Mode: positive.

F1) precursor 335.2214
ion at 71.0498, 31.2 C4H7O+
ion at 81.0704, 15.5 C6H9+
ion at 89.0602, 73.2
ion at 93.0703, 24.5 C7H9+
ion at 95.0859, 17.0 C7H11+
ion at 105.0702, 13.7 C8H9+
ion at 107.0858, 10.7 C8H11+
ion at 109.1015, 33.6 C8H13+
ion at 113.0963, 13.4 C7H13O+
ion at 119.0857, 21.0 C9H11+
ion at 121.1013, 32.3
ion at 131.0856, 10.1
ion at 133.1013, 10.9
ion at 145.1012, 22.1
ion at 147.1169, 8.4
ion at 159.1168, 17.2
ion at 173.1325, 15.7
ion at 199.1481, 11.6 C15H19+
ion at 201.1637, 100.0 C15H21+
ion at 202.1670, 20.0
ion at 203.1430, 11.2 C14H19O+
ion at 271.2053, 15.4 C19H27O+ (CH2O2 + H2O lost)
-> Likely formula C20H30O4 ([M+H]+, ion C20H31O4+). (p = 0.93). RT = 7.5 min.
Chance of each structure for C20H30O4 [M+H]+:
  CC(C)C1(O)C=C2C(=O)CC3C(C)(C(=O)O)CCCC3(C)C2CC1 8%
  CC1(C(=O)O)CCCC2(C)C3CC4OC(C)(C)C4(O)C=C3CCC12 4%
  other 88%

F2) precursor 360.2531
ion at 74.0970, 27.9 C4H12N+
ion at 81.0704, 18.1 C6H9+
ion at 95.0859, 35.0 C7H11+
ion at 107.0858, 25.8 C8H11+
ion at 109.1014, 45.6 C8H13+
ion at 119.0856, 16.1 C9H11+
ion at 121.1013, 35.0
ion at 123.1170, 16.1
ion at 133.1012, 35.0
ion at 135.1169, 23.5
ion at 145.1011, 20.2
ion at 147.1168, 50.9
ion at 159.1167, 26.3
ion at 161.1324, 20.3 C12H17+
ion at 173.1326, 18.4
ion at 193.1223, 27.0 C12H17O2+
ion at 199.1480, 30.6 C15H19+
ion at 245.1535, 16.6 C16H21O2+
ion at 255.2105, 100.0 C19H27+
ion at 256.2137, 22.5
ion at 301.2159, 85.5 C20H29O2+ (C2H5NO lost)
ion at 302.2188, 21.8
-> Likely formula C22H33NO3 ([M+H]+, ion C22H34NO3+). (p = 0.96). RT = 7.5 min

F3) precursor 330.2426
ion at 60.0450, 55.0 C2H6NO+
ion at 95.0859, 31.8 C7H11+
ion at 107.0858, 28.0 C8H11+
ion at 109.1014, 34.5 C8H13+
ion at 119.0857, 22.7 C9H11+
ion at 121.1013, 22.7
ion at 133.1012, 32.0
ion at 147.1167, 42.6
ion at 159.1167, 22.4
ion at 161.0959, 24.4 C11H13O+
ion at 165.0909, 100.0 C10H13O2+
ion at 173.1324, 22.6
ion at 197.1325, 23.3 C15H17+
ion at 199.1479, 40.5 C15H19+
ion at 203.1063, 22.5 C13H15O2+
ion at 253.1947, 26.1 C19H25+ (C2H7NO2 lost)
ion at 269.1895, 29.6 C19H25O+ (C2H7NO lost)
ion at 271.2053, 77.0 C19H27O+ (C2H5NO lost)
ion at 274.0619, 40.3
ion at 287.1996, 25.6
ion at 301.0493, 29.8
ion at 313.1785, 24.7
-> The ion is C21H32NO2+. (p = 0.94). RT = 7.5 min

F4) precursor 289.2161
ion at 69.0705, 23.4 C5H9+
ion at 81.0704, 40.8 C6H9+
ion at 93.0704, 29.6 C7H9+
ion at 95.0860, 49.5 C7H11+
ion at 105.0702, 23.2 C8H9+
ion at 107.0859, 37.1 C8H11+
ion at 109.1015, 45.7 C8H13+
ion at 119.0857, 30.6 C9H11+
ion at 121.1014, 39.5
ion at 123.0806, 20.3 C8H11O+
ion at 123.1171, 18.7
ion at 133.1013, 35.6
ion at 135.1169, 30.0
ion at 145.1011, 24.6
ion at 147.1169, 32.1
ion at 159.1170, 42.9
ion at 173.1326, 32.3
ion at 243.1740, 25.2 C17H23O+ (C2H6O lost)
ion at 243.2102, 22.3 C18H27+ (CH2O2 lost)
ion at 271.2054, 100.0 C19H27O+ (H2O lost)
ion at 272.2087, 21.8
ion at 289.2156, 69.0 C19H29O2+ (precursor)
-> The ion is C19H29O2+. (p = 1.00). RT = 7.5 min

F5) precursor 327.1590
ion at 60.0451, 6.5
ion at 109.1015, 3.2
ion at 147.1169, 3.9
ion at 199.1479, 3.7
ion at 211.1119, 13.7 C15H15O+
ion at 224.0828, 3.4
ion at 238.0988, 18.0 C16H14O2+•
ion at 239.1063, 45.0 C16H15O2+ (C4H8O2 lost)
ion at 240.1112, 12.6
ion at 241.1221, 12.4 C16H17O2+ (C4H6O2 lost)
ion at 253.1584, 4.4 C18H21O+ (C2H2O3 lost)
ion at 257.1171, 3.6
ion at 266.1302, 7.0
ion at 271.2050, 11.1
ion at 281.1535, 79.6 C19H21O2+ (CH2O2 lost)
ion at 282.1569, 19.0
ion at 283.1688, 18.7 C19H23O2+ (CO2 lost)
ion at 284.1400, 4.1
ion at 284.1724, 4.1
ion at 299.1640, 100.0 C19H23O3+ (CO lost)
ion at 300.1675, 24.5
ion at 327.1581, 20.7 C20H23O4+ (precursor)
-> The ion is C20H23O4+. (p = 1.00). RT = 7.5 min

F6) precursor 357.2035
ion at 74.0970, 12.7
ion at 95.0858, 7.8 C7H11+
ion at 107.0858, 8.2 C8H11+
ion at 109.1015, 11.9 C8H13+
ion at 119.0857, 5.0 C9H11+
ion at 121.1014, 9.4
ion at 133.1012, 9.7
ion at 135.1171, 5.1
ion at 145.1011, 6.0
ion at 147.1168, 12.2
ion at 159.1170, 5.3
ion at 161.1322, 4.9 C12H17+
ion at 173.1325, 5.6
ion at 188.1068, 9.4
ion at 193.1222, 6.9 C12H17O2+
ion at 199.1480, 6.9 C15H19+
ion at 230.1538, 7.8
ion at 253.1943, 6.3
ion at 255.2107, 23.7 C19H27+
ion at 299.2006, 6.0 C20H27O2+ (H3NaO2 lost)
ion at 301.2156, 19.8
ion at 357.2037, 100.0 C20H30NaO4+ (precursor)
-> Likely formula C20H30O4 ([M+Na]+, ion C20H30NaO4+). (p = 0.94). RT = 7.5 min

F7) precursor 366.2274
ion at 57.0706, 9.7 C4H9+
ion at 71.0497, 15.6 C4H7O+
ion at 74.0970, 100.0
ion at 81.0704, 7.6 C6H9+
ion at 95.0860, 7.5 C7H11+
ion at 107.0494, 21.9 C7H7O+
ion at 107.0858, 16.7 C8H11+
ion at 109.1014, 10.1 C8H13+
ion at 121.1013, 12.8
ion at 133.1012, 8.2
ion at 145.1011, 7.5
ion at 147.1169, 7.6
ion at 151.1118, 8.5 C10H15O+
ion at 173.1325, 8.5
ion at 187.1480, 7.8 C14H19+
ion at 197.1325, 23.7 C15H17+
ion at 215.1430, 41.4 C15H19O+
ion at 216.1466, 7.6
ion at 257.1896, 20.6 C18H25O+
ion at 261.1487, 8.5 C16H21O3+
ion at 267.1741, 14.7 C19H23O+ (CH9NO4 lost)
ion at 285.1844, 13.0 C19H25O2+ (CH7NO3 lost)
-> The ion is C20H32NO5+. (p = 0.99). RT = 7.5 min

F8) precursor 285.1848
ion at 81.0704, 3.5
ion at 95.0859, 4.0 C7H11+
ion at 107.0857, 3.5
ion at 119.0856, 3.7
ion at 131.0856, 3.6
ion at 133.1011, 2.9
ion at 143.0854, 4.9 C11H11+
ion at 145.1011, 5.9
ion at 157.1011, 3.6
ion at 159.0803, 100.0 C11H11O+
ion at 160.0837, 9.9
ion at 169.1010, 3.3
ion at 171.0802, 13.4 C12H11O+
ion at 183.1167, 5.0 C14H15+
ion at 185.0959, 17.6 C13H13O+
ion at 197.1323, 3.9
ion at 199.1477, 3.3
ion at 223.1479, 3.9
ion at 225.1635, 4.5 C17H21+ (C2H4O2 lost)
ion at 241.1585, 9.4 C17H21O+ (C2H4O lost)
ion at 267.1743, 4.2 C19H23O+ (H2O lost)
ion at 285.1849, 6.7 C19H25O2+ (precursor)
-> The ion is C19H25O2+. (p = 1.00). RT = 7.6 min

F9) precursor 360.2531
ion at 60.0451, 46.0 C2H6NO+
ion at 69.0706, 20.9 C5H9+
ion at 74.0970, 19.9 C4H12N+
ion at 81.0704, 18.5 C6H9+
ion at 95.0860, 23.9 C7H11+
ion at 107.0858, 16.7 C8H11+
ion at 109.1015, 60.4 C8H13+
ion at 111.1171, 70.1 C8H15+
ion at 121.1014, 20.2
ion at 123.1170, 27.7
ion at 131.0856, 100.0
ion at 133.1013, 30.6
ion at 145.1012, 41.3
ion at 159.0441, 33.8 C10H7O2+
ion at 159.1168, 29.9
ion at 173.1325, 69.2
ion at 204.1099, 17.1
ion at 239.1087, 25.7
ion at 255.2105, 69.9 C19H27+
ion at 256.2137, 15.7
ion at 301.1804, 37.0 C19H25O3+ (C3H9N lost)
ion at 301.2174, 44.2 C20H29O2+ (C2H5NO lost)
-> The ion is C22H34NO3+. (p = 0.99). RT = 7.6 min.
Chance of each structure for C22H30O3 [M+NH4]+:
  CC(=O)OC(=O)C1(C)CCCC2(C)c3ccc(C(C)C)cc3CCC12 (in silico) 10%
  other 90%

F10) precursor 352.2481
ion at 74.0970, 41.1
ion at 81.0704, 10.5 C6H9+
ion at 95.0859, 14.4 C7H11+
ion at 107.0858, 17.2 C8H11+
ion at 109.1015, 18.5 C8H13+
ion at 121.1014, 9.5
ion at 133.1012, 18.9
ion at 147.1168, 19.9
ion at 151.1117, 34.3 C10H15O+
ion at 159.1168, 10.1
ion at 173.1325, 9.1
ion at 201.0547, 10.2
ion at 243.2104, 13.6 C18H27+
ion at 249.1482, 9.2 C15H21O3+
ion at 253.1949, 25.6 C19H25+ (CH9NO4 lost)
ion at 271.2054, 100.0 C19H27O+ (CH7NO3 lost)
ion at 272.2086, 24.7
ion at 279.1013, 9.5
ion at 289.2159, 17.5 C19H29O2+ (CH5NO2 lost)
ion at 297.0392, 30.3
ion at 299.2004, 11.7 C20H27O2+ (2 H2O + NH3 lost)
ion at 315.0495, 18.3
-> The ion is C20H34NO4+. (p = 1.00). RT = 7.6 min

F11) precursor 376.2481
ion at 57.0706, 9.8 C4H9+
ion at 62.9824, 15.7
ion at 74.0970, 100.0 C4H12N+
ion at 81.0704, 12.6 C6H9+
ion at 93.0702, 11.2 C7H9+
ion at 95.0860, 15.4 C7H11+
ion at 105.0702, 11.1 C8H9+
ion at 107.0858, 32.9 C8H11+
ion at 109.1014, 16.3 C8H13+
ion at 119.0856, 13.2 C9H11+
ion at 121.1013, 23.1
ion at 133.1012, 26.1
ion at 147.1167, 13.2
ion at 149.0961, 19.8
ion at 159.1168, 10.5
ion at 167.1067, 17.3 C10H15O2+
ion at 243.2106, 10.1 C18H27+
ion at 253.1949, 20.4 C19H25+
ion at 271.2051, 14.4 C19H27O+
ion at 291.1955, 9.9 C18H27O3+ (C4H7NO lost)
ion at 299.2005, 10.0 C20H27O2+ (C2H7NO2 lost)
ion at 361.1722, 11.1
-> The ion is C22H34NO4+. (p = 0.99). RT = 7.6 min

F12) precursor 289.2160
ion at 69.0705, 34.2 C5H9+
ion at 81.0704, 56.1 C6H9+
ion at 93.0703, 41.3 C7H9+
ion at 95.0859, 68.4 C7H11+
ion at 105.0701, 39.0 C8H9+
ion at 107.0858, 90.4 C8H11+
ion at 109.1014, 83.5 C8H13+
ion at 119.0857, 45.4 C9H11+
ion at 121.1013, 55.4
ion at 123.1169, 58.0
ion at 133.1011, 100.0
ion at 135.1168, 56.8
ion at 145.1011, 36.7
ion at 147.1167, 54.7
ion at 151.1116, 95.2 C10H15O+
ion at 159.1168, 49.3
ion at 161.1324, 41.0 C12H17+
ion at 173.1324, 36.0
ion at 199.1117, 52.4
ion at 243.2099, 43.8
ion at 271.2048, 27.7
ion at 289.2152, 74.4 C19H29O2+ (precursor)
-> The ion is C19H29O2+. (p = 1.00). RT = 7.6 min

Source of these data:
Source given for the study: environmental samples
Mass spectrometer: Q Exactive HF
Preparation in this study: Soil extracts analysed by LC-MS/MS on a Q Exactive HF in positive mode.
Method: positive mode LC-MS/MS, Q Exactive HF
Material: forest soil
Setting: forest
Project: Tuebingen Forest Soil Meta-Metabolome
